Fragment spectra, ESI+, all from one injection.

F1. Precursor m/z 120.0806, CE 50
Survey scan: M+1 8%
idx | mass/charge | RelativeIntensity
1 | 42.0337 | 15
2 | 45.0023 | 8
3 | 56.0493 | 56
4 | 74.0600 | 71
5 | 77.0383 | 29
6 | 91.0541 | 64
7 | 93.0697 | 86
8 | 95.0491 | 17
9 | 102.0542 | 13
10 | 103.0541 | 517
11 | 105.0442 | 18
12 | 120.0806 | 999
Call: The ion is C8H10N+. May be an in-source fragment. Estimated probability 1.00. Observed at 12.7 min.
Assigned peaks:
  56.0493 C3H6N+ loss of C5H4
  77.0383 C6H5+ loss of C2H5N
  91.0541 C7H7+ loss of CH3N
  93.0697 C7H9+ loss of HCN
  103.0541 C8H7+ loss of NH3
  120.0806 C8H10N+ (precursor)

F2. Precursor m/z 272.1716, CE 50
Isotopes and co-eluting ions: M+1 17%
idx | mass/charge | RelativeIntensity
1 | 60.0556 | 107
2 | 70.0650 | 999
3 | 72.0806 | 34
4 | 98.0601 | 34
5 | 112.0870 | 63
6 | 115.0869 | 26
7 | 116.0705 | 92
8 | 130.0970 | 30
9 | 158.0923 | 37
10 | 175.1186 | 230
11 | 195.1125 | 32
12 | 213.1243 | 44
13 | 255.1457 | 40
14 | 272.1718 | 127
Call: Ion C11H22N5O3+, likely [M+H]+ of C11H21N5O3; structure open. Class: Carboxylic acids and derivatives. Estimated probability 0.99. Observed at 12.7 min.
Assigned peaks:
  70.0650 C4H8N+
  112.0870 C5H10N3+
  116.0705 C5H10NO2+
  175.1186 C6H15N4O2+ loss of C5H7NO
  255.1457 C11H19N4O3+ loss of NH3
  272.1718 C11H22N5O3+ (precursor)
Candidates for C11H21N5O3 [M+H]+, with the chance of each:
  NC(N)=NCCCC(N)C(=O)N1CCCC1C(=O)O, p=0.40
  Prolylarginine, N=C(N)NCCCC(NC(=O)C1CCCN1)C(=O)O, p=0.07
  not listed, p=0.53

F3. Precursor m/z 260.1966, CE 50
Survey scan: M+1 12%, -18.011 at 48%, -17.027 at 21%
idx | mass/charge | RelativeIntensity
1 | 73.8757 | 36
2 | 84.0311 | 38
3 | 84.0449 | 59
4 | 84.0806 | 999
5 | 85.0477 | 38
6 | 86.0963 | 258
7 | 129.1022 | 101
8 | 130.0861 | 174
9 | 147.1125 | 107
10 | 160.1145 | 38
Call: Formula C12H25N3O3, ion [M+H]+. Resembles H-Lys-Leu-OH (CC(C)CC(NC(=O)C(N)CCCCN)C(=O)O) but not peak for peak; possibly an isomer. Ambiguous: Lysyl-Isoleucine (CCC(C)C(NC(=O)C(N)CCCCN)C(=O)O) fits too. Compound class: Organic acids and derivatives > Carboxylic acids and derivatives. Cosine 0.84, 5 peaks. Observed at 12.7 min.
Assigned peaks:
  84.0806 C5H10N+
  86.0963 C5H12N+
  129.1022 C6H13N2O+
  130.0861 C6H12NO2+
  147.1125 C6H15N2O2+

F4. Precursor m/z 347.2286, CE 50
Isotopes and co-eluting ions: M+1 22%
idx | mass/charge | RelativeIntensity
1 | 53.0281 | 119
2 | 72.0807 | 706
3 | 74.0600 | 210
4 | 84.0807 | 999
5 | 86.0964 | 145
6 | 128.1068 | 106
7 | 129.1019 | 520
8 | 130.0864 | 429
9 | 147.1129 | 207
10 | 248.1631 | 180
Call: Ion C15H31N4O5+, likely [M+H]+ of C15H30N4O5; structure open. Class: Polypeptides. Estimated probability 0.96. Observed at 12.7 min.
Assigned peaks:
  72.0807 C4H10N+
  74.0600 C3H8NO+
  84.0807 C5H10N+
  86.0964 C5H12N+
  128.1068 C7H14NO+
  129.1019 C6H13N2O+
  130.0864 C6H12NO2+
  147.1129 C6H15N2O2+
  248.1631 C13H20N4O+•
Candidates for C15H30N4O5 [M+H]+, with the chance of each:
  threonylvalyllysine, CC(C)C(NC(=O)C(N)C(C)O)C(=O)NC(CCCCN)C(=O)O, p=0.49
  not listed, p=0.51

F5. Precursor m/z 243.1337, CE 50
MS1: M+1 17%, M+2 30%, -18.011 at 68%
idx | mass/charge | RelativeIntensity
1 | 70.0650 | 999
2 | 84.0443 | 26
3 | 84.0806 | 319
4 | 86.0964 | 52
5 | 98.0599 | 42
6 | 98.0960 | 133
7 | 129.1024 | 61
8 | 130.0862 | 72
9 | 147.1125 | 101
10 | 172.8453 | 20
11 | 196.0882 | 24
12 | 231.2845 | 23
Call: Ion C11H19N2O4+, likely [M+H]+ of C11H18N2O4; structure open. Class: Carboxylic acids and derivatives. Estimated probability 0.93. Observed at 12.7 min.
Assigned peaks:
  70.0650 C4H8N+
  84.0806 C5H10N+
  86.0964 C5H12N+
  98.0599 C5H8NO+
  98.0960 C6H12N+
  129.1024 C6H13N2O+
  130.0862 C6H12NO2+
  147.1125 C6H15N2O2+ loss of C5H4O2

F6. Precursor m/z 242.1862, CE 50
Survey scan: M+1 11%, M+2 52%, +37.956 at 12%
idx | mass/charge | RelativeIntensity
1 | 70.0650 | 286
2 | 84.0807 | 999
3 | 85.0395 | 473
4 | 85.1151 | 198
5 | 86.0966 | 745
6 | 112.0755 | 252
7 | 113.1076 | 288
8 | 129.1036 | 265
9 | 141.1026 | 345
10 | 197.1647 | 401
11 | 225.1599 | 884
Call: Ion C12H24N3O2+, likely [M+H]+ of C12H23N3O2; structure open. Estimated probability 0.74. Observed at 12.7 min.
Assigned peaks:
  70.0650 C4H8N+
  84.0807 C5H10N+
  85.0395 C3H5N2O+
  86.0966 C5H12N+
  112.0755 C6H10NO+
  113.1076 C6H13N2+
  141.1026 C7H13N2O+
  197.1647 C11H21N2O+ loss of CH3NO
  225.1599 C12H21N2O2+ loss of NH3
Candidates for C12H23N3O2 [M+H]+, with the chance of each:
  3-(4-aminobutyl)-6-(2-methylpropyl)piperazine-2,5-dione, CC(C)CC1NC(=O)C(CCCCN)NC1=O, p=0.23
  3-(4-aminobutyl)-6-[(2S)-butan-2-yl]piperazine-2,5-dione, CCC(C)C1NC(=O)C(CCCCN)NC1=O (in silico), p=0.04
  not listed, p=0.73

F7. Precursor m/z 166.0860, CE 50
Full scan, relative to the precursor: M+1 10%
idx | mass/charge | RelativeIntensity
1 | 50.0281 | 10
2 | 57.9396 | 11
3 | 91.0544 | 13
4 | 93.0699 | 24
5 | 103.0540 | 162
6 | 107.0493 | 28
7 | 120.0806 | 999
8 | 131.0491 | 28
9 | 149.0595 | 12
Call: Phenylalanine, C9H11NO2, [M+H]+, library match (level 2). SMILES NC(Cc1ccccc1)C(=O)O. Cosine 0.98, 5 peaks. Observed at 12.7 min.
Assigned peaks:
  93.0699 C7H9+ loss of C2H3NO2
  103.0540 C8H7+ loss of CH5NO2
  107.0493 C7H7O+ loss of C2H5NO
  120.0806 C8H10N+ loss of CH2O2
  131.0491 C9H7O+ loss of H2O + NH3

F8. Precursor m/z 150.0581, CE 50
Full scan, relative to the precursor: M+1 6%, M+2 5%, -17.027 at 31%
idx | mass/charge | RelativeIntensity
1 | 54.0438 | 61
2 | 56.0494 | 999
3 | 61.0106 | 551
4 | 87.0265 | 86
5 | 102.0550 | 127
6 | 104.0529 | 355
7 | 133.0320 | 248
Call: Neutral formula C5H11NO2S ([M+H]+); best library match Methionine, SMILES CSCCC(N)C(=O)O. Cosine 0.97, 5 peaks. Observed at 12.7 min.
Assigned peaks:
  56.0494 C3H6N+ loss of C2H6O2S
  61.0106 C2H5S+ loss of C3H7NO2
  102.0550 C4H8NO2+ loss of CH4S
  104.0529 C4H10NS+ loss of CH2O2
  133.0320 C5H9O2S+ loss of NH3

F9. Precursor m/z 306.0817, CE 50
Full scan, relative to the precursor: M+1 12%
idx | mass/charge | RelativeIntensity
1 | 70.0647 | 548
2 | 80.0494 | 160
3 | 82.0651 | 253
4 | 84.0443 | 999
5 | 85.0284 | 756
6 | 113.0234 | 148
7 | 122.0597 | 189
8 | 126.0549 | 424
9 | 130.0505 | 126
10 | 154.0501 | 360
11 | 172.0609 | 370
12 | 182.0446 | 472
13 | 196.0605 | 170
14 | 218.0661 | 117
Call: Ion C11H16NO9+, likely [M+H]+ of C11H15NO9; structure open. Class: Carboxylic acids and derivatives. Estimated probability 0.98. Observed at 12.7 min.
Assigned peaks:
  70.0647 C4H8N+
  80.0494 C5H6N+
  82.0651 C5H8N+
  84.0443 C4H6NO+
  85.0284 C4H5O2+
  113.0234 C5H5O3+
  122.0597 C7H8NO+
  126.0549 C6H8NO2+
  130.0505 C5H8NO3+
  154.0501 C7H8NO3+
  172.0609 C7H10NO4+
  182.0446 C8H8NO4+
  196.0605 C9H10NO4+
  218.0661 C8H12NO6+ loss of C3H4O3

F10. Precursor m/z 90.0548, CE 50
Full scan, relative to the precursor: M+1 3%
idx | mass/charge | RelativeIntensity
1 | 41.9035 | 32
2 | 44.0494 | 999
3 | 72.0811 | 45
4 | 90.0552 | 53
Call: The ion is C3H8NO2+. Estimated probability 1.00. Observed at 12.7 min.
Assigned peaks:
  44.0494 C2H6N+ loss of CH2O2
  90.0552 C3H8NO2+ (precursor)
Candidates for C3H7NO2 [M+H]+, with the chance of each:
  Alanine, CC(N)C(=O)O, p=0.05
  beta-Alanine, NCCC(=O)O, p=0.05
  Sarcosine, CNCC(=O)O, p=0.04
  not listed, p=0.86

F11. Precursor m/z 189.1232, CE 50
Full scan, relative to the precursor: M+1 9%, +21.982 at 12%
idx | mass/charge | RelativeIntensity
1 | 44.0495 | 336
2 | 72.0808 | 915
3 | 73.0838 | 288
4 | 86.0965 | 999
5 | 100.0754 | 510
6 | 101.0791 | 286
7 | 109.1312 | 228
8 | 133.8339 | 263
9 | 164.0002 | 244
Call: The ion is C8H17N2O3+. Class: Carboxylic acids and derivatives. May be an in-source fragment. Estimated probability 1.00. Observed at 12.7 min.
Assigned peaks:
  44.0495 C2H6N+
  72.0808 C4H10N+
  86.0965 C5H12N+
  100.0754 C5H10NO+ loss of C3H7NO2

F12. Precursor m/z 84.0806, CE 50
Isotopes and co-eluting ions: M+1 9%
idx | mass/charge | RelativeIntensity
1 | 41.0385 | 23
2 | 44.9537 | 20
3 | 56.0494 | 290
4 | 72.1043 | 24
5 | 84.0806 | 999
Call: The ion is C5H10N+. May be an in-source fragment. Estimated probability 1.00. Observed at 12.7 min.
Assigned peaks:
  41.0385 C3H5+ loss of C2H5N
  56.0494 C3H6N+ loss of C2H4
  84.0806 C5H10N+ (precursor)

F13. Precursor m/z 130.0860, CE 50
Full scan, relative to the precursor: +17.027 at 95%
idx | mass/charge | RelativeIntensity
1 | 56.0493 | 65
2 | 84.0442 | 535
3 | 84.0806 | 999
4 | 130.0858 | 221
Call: The ion is C6H12NO2+. Class: Carboxylic acids and derivatives. May be an in-source fragment. Estimated probability 1.00. Observed at 12.7 min.
Assigned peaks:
  56.0493 C3H6N+ loss of C3H6O2
  84.0442 C4H6NO+ loss of C2H6O
  84.0806 C5H10N+ loss of CH2O2
  130.0858 C6H12NO2+ (precursor)

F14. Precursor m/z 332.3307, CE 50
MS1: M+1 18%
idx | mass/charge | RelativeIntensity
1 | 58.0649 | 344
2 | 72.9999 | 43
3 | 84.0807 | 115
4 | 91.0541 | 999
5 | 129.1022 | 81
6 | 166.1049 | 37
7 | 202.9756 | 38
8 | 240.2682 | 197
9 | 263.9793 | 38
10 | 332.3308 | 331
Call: The ion is C23H42N+. Class: Benzene and substituted derivatives. Estimated probability 1.00. Observed at 12.7 min.
Assigned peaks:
  58.0649 C3H8N+
  84.0807 C5H10N+
  91.0541 C7H7+
  240.2682 C16H34N+ loss of C7H8
  332.3308 C23H42N+ (precursor)

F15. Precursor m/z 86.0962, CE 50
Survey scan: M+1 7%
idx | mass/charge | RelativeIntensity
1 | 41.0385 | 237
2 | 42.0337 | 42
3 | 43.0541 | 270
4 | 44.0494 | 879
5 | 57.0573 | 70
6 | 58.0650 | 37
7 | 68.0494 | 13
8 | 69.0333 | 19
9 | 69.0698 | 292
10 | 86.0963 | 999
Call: The ion is C5H12N+. May be an in-source fragment. Estimated probability 1.00. Observed at 12.8 min.
Assigned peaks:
  41.0385 C3H5+ loss of C2H7N
  42.0337 C2H4N+ loss of C3H8
  43.0541 C3H7+ loss of C2H5N
  44.0494 C2H6N+ loss of C3H6
  58.0650 C3H8N+ loss of C2H4
  69.0698 C5H9+ loss of NH3
  86.0963 C5H12N+ (precursor)

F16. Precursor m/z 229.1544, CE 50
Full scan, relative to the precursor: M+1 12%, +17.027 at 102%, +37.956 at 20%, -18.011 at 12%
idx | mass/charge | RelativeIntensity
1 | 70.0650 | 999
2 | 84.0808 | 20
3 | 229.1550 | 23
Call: The ion is C11H21N2O3+. Estimated probability 0.95. Observed at 12.8 min.
Assigned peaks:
  70.0650 C4H8N+
  229.1550 C11H21N2O3+ (precursor)
Candidates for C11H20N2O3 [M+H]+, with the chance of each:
  Pro-ile, CCC(C)C(NC(=O)C1CCCN1)C(=O)O, p=0.12
  not listed, p=0.88

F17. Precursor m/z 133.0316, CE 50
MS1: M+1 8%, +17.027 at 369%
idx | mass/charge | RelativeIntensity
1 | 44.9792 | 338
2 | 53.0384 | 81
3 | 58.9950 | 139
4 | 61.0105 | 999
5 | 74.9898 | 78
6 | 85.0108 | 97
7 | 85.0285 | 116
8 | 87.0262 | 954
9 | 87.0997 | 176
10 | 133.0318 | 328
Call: The ion is C5H9O2S+. Estimated probability 1.00. Observed at 12.8 min.
Assigned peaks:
  44.9792 CHS+ loss of C4H8O2
  53.0384 C4H5+ loss of CH4O2S
  58.9950 C2H3S+ loss of C3H6O2
  61.0105 C2H5S+ loss of C3H4O2
  74.9898 C2H3OS+ loss of C3H6O
  85.0108 C4H5S+ loss of CH4O2
  85.0285 C4H5O2+ loss of CH4S
  87.0262 C4H7S+ loss of CH2O2
  133.0318 C5H9O2S+ (precursor)

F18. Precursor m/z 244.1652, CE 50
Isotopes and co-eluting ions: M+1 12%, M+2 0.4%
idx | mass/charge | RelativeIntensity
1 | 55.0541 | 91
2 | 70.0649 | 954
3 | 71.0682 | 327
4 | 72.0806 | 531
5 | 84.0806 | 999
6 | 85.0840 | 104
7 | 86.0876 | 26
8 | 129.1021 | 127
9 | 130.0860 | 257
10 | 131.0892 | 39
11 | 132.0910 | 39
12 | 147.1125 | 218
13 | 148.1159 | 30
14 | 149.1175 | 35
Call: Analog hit: Lysyl-Isoleucine | CCC(C)C(NC(=O)C(N)CCCCN)C(=O)O | [M+H]+ | delta -16.0313 | -CH4. That gives C11H21N3O3 ([M+H]+). The formula is firmer than the structure. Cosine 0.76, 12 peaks. Observed at 12.8 min.
Assigned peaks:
  70.0649 C4H8N+
  72.0806 C4H10N+
  84.0806 C5H10N+
  129.1021 C6H13N2O+
  130.0860 C6H12NO2+
  147.1125 C6H15N2O2+ loss of C5H7NO

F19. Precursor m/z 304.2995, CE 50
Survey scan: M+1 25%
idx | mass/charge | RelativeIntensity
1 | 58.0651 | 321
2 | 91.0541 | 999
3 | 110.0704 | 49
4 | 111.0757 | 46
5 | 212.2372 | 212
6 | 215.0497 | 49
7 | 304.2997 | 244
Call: [M]+ of C21H38N: Benzododecinium, CCCCCCCCCCCC[N+](C)(C)Cc1ccccc1, or an isomer much like it. Class: Benzene and substituted derivatives. Estimated probability 0.97. Observed at 12.8 min.
Assigned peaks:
  58.0651 C3H8N+
  91.0541 C7H7+
  212.2372 C14H30N+ loss of C7H8
  304.2997 C21H38N+ (precursor)
Candidates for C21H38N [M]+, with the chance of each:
  Benzododecinium, CCCCCCCCCCCC[N+](C)(C)Cc1ccccc1, p=0.97
  not listed, p=0.03

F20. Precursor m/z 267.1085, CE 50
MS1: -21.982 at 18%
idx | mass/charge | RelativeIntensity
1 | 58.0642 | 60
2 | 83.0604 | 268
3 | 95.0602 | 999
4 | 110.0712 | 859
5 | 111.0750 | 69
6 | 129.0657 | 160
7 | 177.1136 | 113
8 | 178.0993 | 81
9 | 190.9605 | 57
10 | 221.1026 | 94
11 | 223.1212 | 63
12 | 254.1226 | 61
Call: Ion C11H15N4O4+, likely [M+H]+ of C11H14N4O4; structure open. Class: Carboxylic acids and derivatives. Estimated probability 0.85. Observed at 12.8 min.
Assigned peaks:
  58.0642 C3H8N+
  83.0604 C4H7N2+
  95.0602 C5H7N2+
  110.0712 C5H8N3+
  129.0657 C5H9N2O2+
  177.1136 C9H13N4+ loss of C2H2O4
  221.1026 C10H13N4O2+ loss of CH2O2
Candidates, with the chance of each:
  O=C1CCC(C(=O)NC(Cc2cnc[nH]2)C(=O)O)N1 as [M+H]+, p=0.17
  gamma-Glu-His, NC(CCC(=O)NC(Cc1cnc[nH]1)C(=O)O)C(=O)O as [M+H-H2O]+, p=0.07
  not listed, p=0.76

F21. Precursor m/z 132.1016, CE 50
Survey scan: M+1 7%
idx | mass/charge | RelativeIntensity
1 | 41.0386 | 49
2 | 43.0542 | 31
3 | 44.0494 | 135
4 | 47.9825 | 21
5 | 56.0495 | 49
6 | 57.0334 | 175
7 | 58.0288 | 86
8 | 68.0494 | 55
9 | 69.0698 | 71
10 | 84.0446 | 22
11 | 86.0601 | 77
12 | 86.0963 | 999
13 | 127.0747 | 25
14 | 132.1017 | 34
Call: C6H13NO2, [M+H]+: Leucine or an isomer (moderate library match). CC(C)CC(N)C(=O)O Could also be Norleucine (CCCCC(N)C(=O)O). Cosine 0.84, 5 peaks. Observed at 12.8 min.
Assigned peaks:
  41.0386 C3H5+ loss of C3H9NO2
  43.0542 C3H7+ loss of C3H7NO2
  44.0494 C2H6N+ loss of C4H8O2
  69.0698 C5H9+ loss of CH5NO2
  86.0963 C5H12N+ loss of CH2O2
  132.1017 C6H14NO2+ (precursor)

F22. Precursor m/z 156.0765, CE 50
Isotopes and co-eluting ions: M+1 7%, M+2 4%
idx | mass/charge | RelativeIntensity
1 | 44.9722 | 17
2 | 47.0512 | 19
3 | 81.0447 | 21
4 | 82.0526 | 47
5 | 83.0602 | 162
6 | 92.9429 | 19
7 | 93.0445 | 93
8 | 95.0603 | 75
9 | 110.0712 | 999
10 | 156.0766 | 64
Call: Level 2: histidine | C6H9N3O2 | [M+H]+ | NC(Cc1cnc[nH]1)C(=O)O. Compound class: Carboxylic acids and derivatives. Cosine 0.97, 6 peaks. Observed at 12.8 min.
Assigned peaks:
  81.0447 C4H5N2+ from *Cc1cnc[nH]1
  83.0602 C4H7N2+ from *Cc1cnc[nH]1
  93.0445 C5H5N2+ loss of CH5NO2
  95.0603 C5H7N2+ loss of CH3NO2
  110.0712 C5H8N3+ histidine immonium
  156.0766 C6H10N3O2+ (precursor)

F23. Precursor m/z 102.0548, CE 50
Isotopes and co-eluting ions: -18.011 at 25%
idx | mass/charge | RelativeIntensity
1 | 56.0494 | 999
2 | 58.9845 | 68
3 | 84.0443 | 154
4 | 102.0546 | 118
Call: The ion is C4H8NO2+. May be an in-source fragment. Estimated probability 1.00. Observed at 12.8 min.
Assigned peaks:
  56.0494 C3H6N+ loss of CH2O2
  84.0443 C4H6NO+ loss of H2O
  102.0546 C4H8NO2+ (precursor)

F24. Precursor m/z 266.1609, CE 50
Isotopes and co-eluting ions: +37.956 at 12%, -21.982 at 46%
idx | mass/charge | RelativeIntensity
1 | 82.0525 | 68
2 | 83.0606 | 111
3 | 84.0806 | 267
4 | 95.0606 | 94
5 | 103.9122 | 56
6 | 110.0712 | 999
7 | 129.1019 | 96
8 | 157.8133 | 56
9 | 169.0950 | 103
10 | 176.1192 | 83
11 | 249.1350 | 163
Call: The ion is C12H20N5O2+. Class: Carboxylic acids and derivatives. Estimated probability 0.95. Observed at 12.8 min.
Assigned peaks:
  83.0606 C4H7N2+
  84.0806 C5H10N+
  95.0606 C5H7N2+
  110.0712 C5H8N3+
  129.1019 C6H13N2O+
  169.0950 C6H11N5O+•
  249.1350 C12H17N4O2+ loss of NH3

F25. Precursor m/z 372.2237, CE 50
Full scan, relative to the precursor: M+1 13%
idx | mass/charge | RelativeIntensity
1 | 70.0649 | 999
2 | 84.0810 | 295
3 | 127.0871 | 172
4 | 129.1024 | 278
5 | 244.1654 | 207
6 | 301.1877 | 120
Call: Ion C16H30N5O5+, likely [M+H]+ of C16H29N5O5; structure open. Class: Polypeptides. Estimated probability 0.99. Observed at 12.8 min.
Assigned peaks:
  70.0649 C4H8N+
  84.0810 C5H10N+
  127.0871 C6H11N2O+
  129.1024 C6H13N2O+
  244.1654 C11H22N3O3+
Candidates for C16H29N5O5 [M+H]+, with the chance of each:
  CC(N)C(=O)NCC(=O)N1CCCC1C(=O)NC(CCCCN)C(=O)O (in silico), p=0.23
  not listed, p=0.77

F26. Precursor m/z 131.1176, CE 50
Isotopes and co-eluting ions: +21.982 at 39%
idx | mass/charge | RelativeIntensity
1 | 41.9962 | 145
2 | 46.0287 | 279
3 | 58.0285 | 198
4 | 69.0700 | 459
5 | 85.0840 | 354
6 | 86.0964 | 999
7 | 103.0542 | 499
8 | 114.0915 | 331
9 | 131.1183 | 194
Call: Ion C6H15N2O+, likely [M+H]+ of C6H14N2O; structure open. Class: Carboxylic acids and derivatives. Estimated probability 0.96. Observed at 12.8 min.
Assigned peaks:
  46.0287 CH4NO+ loss of C5H11N
  58.0285 C2H4NO+ loss of C4H11N
  69.0700 C5H9+ loss of CH6N2O
  86.0964 C5H12N+ loss of CH3NO
  114.0915 C6H12NO+ loss of NH3
  131.1183 C6H15N2O+ (precursor)
Candidates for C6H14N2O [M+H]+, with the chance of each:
  N-(5-aminopentyl)formamide, NCCCCCNC=O, p=0.45
  not listed, p=0.55

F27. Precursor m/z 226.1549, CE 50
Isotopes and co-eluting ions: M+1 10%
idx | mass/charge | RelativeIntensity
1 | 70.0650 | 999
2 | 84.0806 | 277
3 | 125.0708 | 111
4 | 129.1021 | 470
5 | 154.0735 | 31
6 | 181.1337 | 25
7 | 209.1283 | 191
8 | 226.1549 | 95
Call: The ion is C11H20N3O2+. Class: Carboxylic acids and derivatives. Estimated probability 1.00. Observed at 12.8 min.
Assigned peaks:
  70.0650 C4H8N+
  84.0806 C5H10N+
  125.0708 C6H9N2O+
  129.1021 C6H13N2O+ loss of C5H7NO
  209.1283 C11H17N2O2+ loss of NH3
  226.1549 C11H20N3O2+ (precursor)

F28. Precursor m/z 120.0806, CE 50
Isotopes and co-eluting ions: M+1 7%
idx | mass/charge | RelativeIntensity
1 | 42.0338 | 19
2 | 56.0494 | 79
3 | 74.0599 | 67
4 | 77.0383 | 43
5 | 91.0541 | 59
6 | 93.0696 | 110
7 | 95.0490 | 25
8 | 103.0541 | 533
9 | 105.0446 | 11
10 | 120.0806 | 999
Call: The ion is C8H10N+. May be an in-source fragment. Estimated probability 1.00. Observed at 12.8 min.
Assigned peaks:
  56.0494 C3H6N+ loss of C5H4
  77.0383 C6H5+ loss of C2H5N
  91.0541 C7H7+ loss of CH3N
  93.0696 C7H9+ loss of HCN
  103.0541 C8H7+ loss of NH3
  120.0806 C8H10N+ (precursor)

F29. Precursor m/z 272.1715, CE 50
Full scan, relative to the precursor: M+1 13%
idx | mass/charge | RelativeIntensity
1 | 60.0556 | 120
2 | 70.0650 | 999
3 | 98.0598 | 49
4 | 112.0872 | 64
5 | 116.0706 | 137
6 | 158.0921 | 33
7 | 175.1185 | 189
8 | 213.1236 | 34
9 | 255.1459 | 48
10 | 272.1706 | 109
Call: Ion C11H22N5O3+, likely [M+H]+ of C11H21N5O3; structure open. Class: Carboxylic acids and derivatives. Estimated probability 0.99. Observed at 12.8 min.
Assigned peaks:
  70.0650 C4H8N+
  98.0598 C5H8NO+
  112.0872 C5H10N3+
  116.0706 C5H10NO2+
  175.1185 C6H15N4O2+ loss of C5H7NO
  272.1706 C11H22N5O3+ (precursor)
Candidates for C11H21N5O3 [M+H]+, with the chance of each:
  NC(N)=NCCCC(N)C(=O)N1CCCC1C(=O)O, p=0.40
  Prolylarginine, N=C(N)NCCCC(NC(=O)C1CCCN1)C(=O)O, p=0.07
  not listed, p=0.53

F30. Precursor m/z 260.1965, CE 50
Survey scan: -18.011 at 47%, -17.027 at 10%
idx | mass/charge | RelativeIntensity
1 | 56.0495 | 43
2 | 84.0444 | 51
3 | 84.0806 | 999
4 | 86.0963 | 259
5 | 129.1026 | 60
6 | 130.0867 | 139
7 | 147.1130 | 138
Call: C12H25N3O3, seen as [M+H]+. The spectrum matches H-Lys-Leu-OH, CC(C)CC(NC(=O)C(N)CCCCN)C(=O)O (MSI level 2). Could also be Lysyl-Isoleucine (CCC(C)C(NC(=O)C(N)CCCCN)C(=O)O). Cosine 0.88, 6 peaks. Observed at 12.8 min.
Assigned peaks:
  56.0495 C3H6N+
  84.0806 C5H10N+
  86.0963 C5H12N+
  129.1026 C6H13N2O+
  130.0867 C6H12NO2+
  147.1130 C6H15N2O2+

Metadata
Sample origin: Escherichia coli
Acquired on: Thermo Orbitrap Exploris 240
Time: 2 h
Strain: clinical isolate
Treatment: untreated growth control
Material: culture supernatant
This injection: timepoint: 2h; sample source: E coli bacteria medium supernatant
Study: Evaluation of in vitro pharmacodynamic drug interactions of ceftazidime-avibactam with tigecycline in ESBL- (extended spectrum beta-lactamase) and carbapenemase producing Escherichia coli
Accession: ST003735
